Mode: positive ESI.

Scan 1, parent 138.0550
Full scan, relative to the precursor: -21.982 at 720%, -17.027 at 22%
69.034 [247] "C4H5O+ (loss of C3H3NO)"
93.866 [164]
96.045 [646] "C5H6NO+ (loss of C2H2O)"
110.060 [230] "C6H8NO+ (loss of CO)"
110.097 [198]
138.055 [999] "C7H8NO2+ precursor"
Annotation: The ion is C7H8NO2+. May be an in-source fragment. (p = 0.95). tR 6.5 min. Collision energy 35.

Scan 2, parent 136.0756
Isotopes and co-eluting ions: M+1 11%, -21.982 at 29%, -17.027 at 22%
91.055 [999] "C7H7+ (loss of CH3NO)"
118.065 [52] "C8H8N+ (loss of H2O)"
119.049 [654] "C8H7O+ (loss of NH3)"
136.076 [844] "C8H10NO+ precursor"
Annotation: The ion is C8H10NO+. (p = 1.00). tR 6.1 min. Collision energy 35.

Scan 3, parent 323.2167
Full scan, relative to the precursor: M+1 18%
162.112 [999] "C7H16NO3+"
Annotation: The ion is C14H31N2O6+. (p = 1.00). tR 6.1 min. Collision energy 35.

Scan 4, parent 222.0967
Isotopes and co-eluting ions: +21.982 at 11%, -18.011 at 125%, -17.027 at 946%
52.899 [60]
67.944 [70]
84.045 [79] "C4H6NO+"
98.060 [82] "C5H8NO+"
126.055 [315] "C6H8NO2+ (loss of C2H8O4)"
138.055 [999] "C7H8NO2+ (loss of CH8O4)"
141.827 [76]
144.066 [287] "C6H10NO3+ (loss of C2H6O3)"
168.065 [221] "C8H10NO3+ (loss of 3 H2O)"
186.076 [120] "C8H12NO4+ (loss of 2 H2O)"
Annotation: [M+H]+ of N-acetylglucosamine (C8H15NO6); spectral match. CC(O)=NC1C(O)OC(CO)C(O)C1O The isomer N-Acetyl-D-Mannosamine (CC(=O)NC(C=O)C(O)C(O)C(O)CO) fits about as well. Class: Organooxygen compounds. tR 6.6 min. Collision energy 35.

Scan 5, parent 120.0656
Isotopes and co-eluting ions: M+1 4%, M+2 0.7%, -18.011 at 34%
56.050 [92] "C3H6N+ (loss of CH2O2 + H2O)"
74.061 [999] "C3H8NO+ (loss of CH2O2)"
84.045 [60] "C4H6NO+ (loss of 2 H2O)"
102.055 [287] "C4H8NO2+ (loss of H2O)"
120.066 [80] "C4H10NO3+ precursor"
Annotation: C4H10NO3+; most likely C4H9NO3 as [M+H]+. No structure assigned. Class: Carboxylic acids and derivatives. (p = 1.00). tR 6.8 min. Collision energy 35.
Chance of each structure for C4H9NO3 [M+H]+: threonine, CC(O)C(N)C(=O)O 0.16; not listed 0.84

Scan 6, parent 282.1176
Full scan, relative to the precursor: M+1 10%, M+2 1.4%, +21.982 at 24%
69.034 [61] "C4H5O+"
74.061 [450] "C3H8NO+"
85.029 [288] "C4H5O2+"
86.061 [70] "C4H8NO+"
87.044 [46] "C4H7O2+"
97.029 [170] "C5H5O2+"
98.060 [360] "C5H8NO+"
102.055 [500] "C4H8NO2+"
103.039 [62] "C4H7O3+"
109.029 [41] "C6H5O2+"
116.071 [306] "C5H10NO2+"
120.066 [999] "C4H10NO3+"
127.039 [112] "C6H7O3+"
132.066 [53] "C5H10NO3+"
138.055 [45] "C7H8NO2+"
144.065 [305] "C6H10NO3+"
156.065 [95] "C7H10NO3+"
162.076 [286] "C6H12NO4+"
186.076 [79] "C8H12NO4+ (loss of C2H8O4)"
198.076 [70] "C9H12NO4+ (loss of CH8O4)"
200.091 [71] "C9H14NO4+ (loss of CH6O4)"
202.071 [78] "C8H12NO5+ (loss of C2H8O3)"
246.097 [119] "C10H16NO6+ (loss of 2 H2O)"
Annotation: C10H20NO8+; most likely C10H19NO8 as [M+H]+. No structure assigned. (p = 0.99). tR 6.7 min. Collision energy 35.
Chance of each structure for C10H19NO8 [M+H]+: CC(O)C(NC1OC(CO)C(O)C(O)C1O)C(=O)O 0.17; O-(alpha-mannosyl)-threonine, CC(OC1OC(CO)C(O)C(O)C1O)C(N)C(=O)O 0.10; CC(O)C(NC1(CO)OC(CO)C(O)C1O)C(=O)O 0.05; not listed 0.68

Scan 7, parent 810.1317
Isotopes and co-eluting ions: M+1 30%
59.048 [197]
136.062 [502] "C5H6N5+"
142.087 [182] "C7H12NO2+"
149.834 [189]
159.059 [589] "C6H11N2OS+"
303.137 [999]
472.130 [231]
550.774 [207]
705.600 [213]
713.311 [229]
Annotation: Acetyl-CoA, CC(=O)SCCNC(=O)CCNC(=O)C(O)C(C)(C)COP(=O)(O)OP(=O)(O)OCC1OC(n2cnc3c(N)ncnc32)C(O)C1OP(=O)(O)O or a close isomer (C23H38N7O17P3S, [M+H]+). Class: Fatty Acyls. (p = 0.93). tR 6.9 min. Collision energy 35.
Chance of each structure for C23H38N7O17P3S [M+H]+: Acetyl-CoA, CC(=O)SCCNC(=O)CCNC(=O)C(O)C(C)(C)COP(=O)(O)OP(=O)(O)OCC1OC(n2cnc3c(N)ncnc32)C(O)C1OP(=O)(O)O 0.44; CC(=O)SCCNC(=O)CCNC(=O)C(O)C(C)(C)COP(=O)(O)OP(=O)(O)OCC1OC(n2cnc3c(N)ncnc32)C(OP(=O)(O)O)C1O 0.04; CC(C)(COP(=O)(O)OP(=O)(O)OCC1OC(n2cnc3c(N)ncnc32)C(O)C1OP(=O)(O)O)C(O)C(=O)NCCC(=O)NCCSCC=O 0.03; not listed 0.49

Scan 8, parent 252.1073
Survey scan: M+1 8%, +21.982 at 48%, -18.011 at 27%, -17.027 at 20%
58.066 [121] "C3H8N+"
73.029 [54] "C3H5O2+"
74.061 [124] "C3H8NO+"
85.029 [372] "C4H5O2+"
86.061 [999] "C4H8NO+"
90.055 [739] "C3H8NO2+"
97.029 [381] "C5H5O2+"
99.045 [48] "C5H7O2+"
102.055 [222] "C4H8NO2+"
103.039 [103] "C4H7O3+"
104.071 [104] "C4H10NO2+"
104.107 [303] "C5H14NO+"
109.029 [65] "C6H5O2+"
112.039 [56] "C5H6NO2+"
122.061 [62] "C7H8NO+"
124.076 [52] "C7H10NO+"
127.039 [154] "C6H7O3+"
132.066 [682] "C5H10NO3+"
132.102 [62] "C6H14NO2+"
143.058 [148]
152.071 [129] "C8H10NO2+"
156.066 [76] "C7H10NO3+ (loss of C2H8O4)"
161.069 [80]
168.066 [123] "C8H10NO3+ (loss of CH8O4)"
170.081 [322] "C8H12NO3+ (loss of CH6O4)"
188.092 [375] "C8H14NO4+ (loss of CH2O2 + H2O)"
216.087 [472] "C9H14NO5+ (loss of 2 H2O)"
234.098 [118] "C9H16NO6+ (loss of H2O)"
Annotation: C9H18NO7+; most likely C9H17NO7 as [M+H]+. No structure assigned. (p = 0.99). tR 6.5 min. Collision energy 35.
Chance of each structure for C9H17NO7 [M+H]+: CC(NC(C=O)C(O)C(O)C(O)CO)C(=O)O 0.10; N-(1-deoxy-fructopyranos-1-yl)-alanine betaine, CC(NCC1(O)OCC(O)C(O)C1O)C(=O)O 0.06; N-(1-Deoxy-1-fructosyl)alanine, CC(NCC1(O)OC(CO)C(O)C1O)C(=O)O 0.05; not listed 0.79

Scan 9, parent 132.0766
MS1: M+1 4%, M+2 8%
68.050 [157]
86.061 [674]
90.055 [999] "C3H8NO2+ (loss of CH2N2)"
132.077 [748] "C4H10N3O2+ precursor"
Annotation: Neutral formula C4H9N3O2 ([M+H]+); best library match Creatine, SMILES CN(CC(=O)O)C(=N)N. Compound class: Organic acids and derivatives / Carboxylic acids and derivatives. tR 6.8 min. Collision energy 35.

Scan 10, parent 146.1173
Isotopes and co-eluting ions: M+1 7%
60.082 [263] "C3H10N+ (loss of C4H6O2)"
87.045 [683] "C4H7O2+ (loss of C3H9N)"
100.076 [47] "C5H10NO+ (loss of C2H6O)"
146.117 [999] "C7H16NO2+ precursor"
Annotation: The ion is C7H16NO2+. (p = 1.00). tR 6.1 min. Collision energy 35.

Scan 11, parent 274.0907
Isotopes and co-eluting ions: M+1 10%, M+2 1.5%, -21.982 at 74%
60.045 [107] "C2H6NO+"
84.045 [44] "C4H6NO+"
95.049 [45] "C6H7O+"
96.045 [60] "C5H6NO+"
103.039 [55] "C4H7O3+"
110.060 [76] "C6H8NO+"
120.045 [102] "C7H6NO+"
121.029 [999] "C7H5O2+"
122.060 [80] "C7H8NO+"
123.044 [82] "C7H7O2+"
124.076 [51] "C7H10NO+"
125.023 [67] "C6H5O3+"
126.055 [41] "C6H8NO2+"
136.039 [59] "C7H6NO2+"
138.055 [88] "C7H8NO2+"
143.032 [84]
150.055 [154] "C8H8NO2+"
151.039 [207] "C8H7O3+"
154.048 [95]
166.050 [76] "C8H8NO3+"
167.034 [205] "C8H7O4+"
168.065 [47] "C8H10NO3+"
172.060 [63] "C7H10NO4+"
178.050 [95] "C9H8NO3+ (loss of C2H8O4)"
179.034 [88] "C9H7O4+ (loss of C2H9NO3)"
196.060 [109] "C9H10NO4+ (loss of C2H6O3)"
197.044 [222] "C9H9O5+ (loss of C2H7NO2)"
214.070 [58] "C9H12NO5+ (loss of C2H4O2)"
Annotation: C11H16NO7+; most likely C11H19NO9 as [M+H-2H2O]+. No structure assigned. Class: Organooxygen compounds. (p = 0.91). tR 6.7 min. Collision energy 35.
Chance of each structure: N-acetylneuraminate, CC(=O)NC1C(O)CC(O)(C(=O)O)OC1C(O)C(O)CO as [M+H-2H2O]+ 0.30; 5-N-Acetyl-2-deoxy-2,3-didehydro-neuraminic acid, CC(=O)NC1C(O)C=C(C(=O)O)OC1C(O)C(O)CO as [M+H-H2O]+ 0.21; N-acetyl-2,7-anhydro-alpha-neuraminic acid, CC(=O)NC1C(O)CC2(C(=O)O)OC(C(O)CO)C1O2 as [M+H-H2O]+ 0.04; CC(=O)NC1C2CC(O)(OC1C(O)C(O)CO)C(=O)O2 as [M+H-H2O]+ 0.04; not listed 0.41

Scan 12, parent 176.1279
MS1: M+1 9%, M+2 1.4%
57.034 [11] "C3H5O+"
60.082 [135] "C3H10N+"
75.045 [14] "C3H7O2+"
87.045 [9] "C4H7O2+ (loss of C4H11NO)"
89.024 [10] "C3H5O3+ (loss of C5H13N)"
99.044 [27] "C5H7O2+ (loss of C3H11NO)"
116.107 [70] "C6H14NO+ (loss of C2H4O2)"
117.055 [187] "C5H9O3+ (loss of C3H9N)"
176.128 [999] "C8H18NO3+ precursor"
Annotation: The ion is C8H18NO3+. (p = 1.00). tR 6.8 min. Collision energy 35.

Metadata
Species: Mus musculus
Mass spectrometer: Thermo Q Exactive Orbitrap
Study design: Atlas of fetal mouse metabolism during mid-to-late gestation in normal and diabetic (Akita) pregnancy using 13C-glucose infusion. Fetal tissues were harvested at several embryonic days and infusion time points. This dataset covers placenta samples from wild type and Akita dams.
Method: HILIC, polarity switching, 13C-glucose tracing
Genotype: wild type
Material: placenta
Sample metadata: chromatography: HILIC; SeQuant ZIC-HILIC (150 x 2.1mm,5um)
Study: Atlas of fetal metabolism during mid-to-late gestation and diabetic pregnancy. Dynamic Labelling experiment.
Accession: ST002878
